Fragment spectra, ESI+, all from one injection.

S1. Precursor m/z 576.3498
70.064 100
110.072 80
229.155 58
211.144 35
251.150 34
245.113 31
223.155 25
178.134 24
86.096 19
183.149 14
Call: Ion C28H46N7O6+, likely [M+H]+ of C28H45N7O6; structure open. Likely class: Polypeptides. Observed at 8.3 min.
Assigned peaks: 251.150: C12H19N4O2+ | 245.113: C10H17N2O5+ | 229.155: C11H21N2O3+ | 211.144: C11H19N2O2+ | 183.149: C10H19N2O+ | 178.134: C10H16N3+ | 110.072: C5H8N3+ | 86.096: C5H12N+ | 70.064: C4H8N+
Candidates for C28H45N7O6 [M+H]+, with the chance of each: CC(C)CC(NC(=O)C1CCCN1C(=O)C(CC(C)C)NC(=O)C(N)Cc1cnc[nH]1)C(=O)N1CCCC1C(=O)O, p=0.05 | CCC(C)C(NC(=O)C1CCCN1C(=O)C(NC(=O)C(N)Cc1cnc[nH]1)C(C)CC)C(=O)N1CCCC1C(=O)O (in silico), p=0.03 | CC(C)CC(N)C(=O)NC(Cc1cnc[nH]1)C(=O)N1CCCC1C(=O)NC(CC(C)C)C(=O)N1CCCC1C(=O)O (in silico), p=0.03 | not listed, p=0.89

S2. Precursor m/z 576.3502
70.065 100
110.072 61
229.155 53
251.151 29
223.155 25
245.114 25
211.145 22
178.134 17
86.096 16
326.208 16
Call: Ion C28H46N7O6+, likely [M+H]+ of C28H45N7O6; structure open. Likely class: Polypeptides. Observed at 8.3 min.
Assigned peaks: 326.208: C16H28N3O4+ | 251.151: C12H19N4O2+ | 245.114: C10H17N2O5+ | 229.155: C11H21N2O3+ | 223.155: C11H19N4O+ | 211.145: C11H19N2O2+ | 178.134: C10H16N3+ | 110.072: C5H8N3+ | 86.096: C5H12N+ | 70.065: C4H8N+
Candidates for C28H45N7O6 [M+H]+, with the chance of each: CC(C)CC(NC(=O)C1CCCN1C(=O)C(CC(C)C)NC(=O)C(N)Cc1cnc[nH]1)C(=O)N1CCCC1C(=O)O, p=0.30 | CC(C)CC(N)C(=O)NC(Cc1cnc[nH]1)C(=O)N1CCCC1C(=O)NC(CC(C)C)C(=O)N1CCCC1C(=O)O (in silico), p=0.04 | not listed, p=0.66

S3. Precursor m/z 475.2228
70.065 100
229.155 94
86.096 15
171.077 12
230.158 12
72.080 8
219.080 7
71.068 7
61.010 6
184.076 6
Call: Ion formula C20H35N4O7S+; adduct and structure open. Observed at 8.3 min.
Assigned peaks: 229.155: C11H21N2O3+ | 219.080: C8H15N2O3S+ | 171.077: C7H11N2O3+ | 86.096: C5H12N+ | 70.065: C4H8N+ | 61.010: C2H5S+

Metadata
Organism: Pseudomonas aeruginosa
MS platform: timsTOF Pro
Material: bacterial cell pellet
Strain: isolate F2165
Extract: methanol
Method: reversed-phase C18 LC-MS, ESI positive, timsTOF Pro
Time: grown to OD600 about 2
Medium: LB medium
Study: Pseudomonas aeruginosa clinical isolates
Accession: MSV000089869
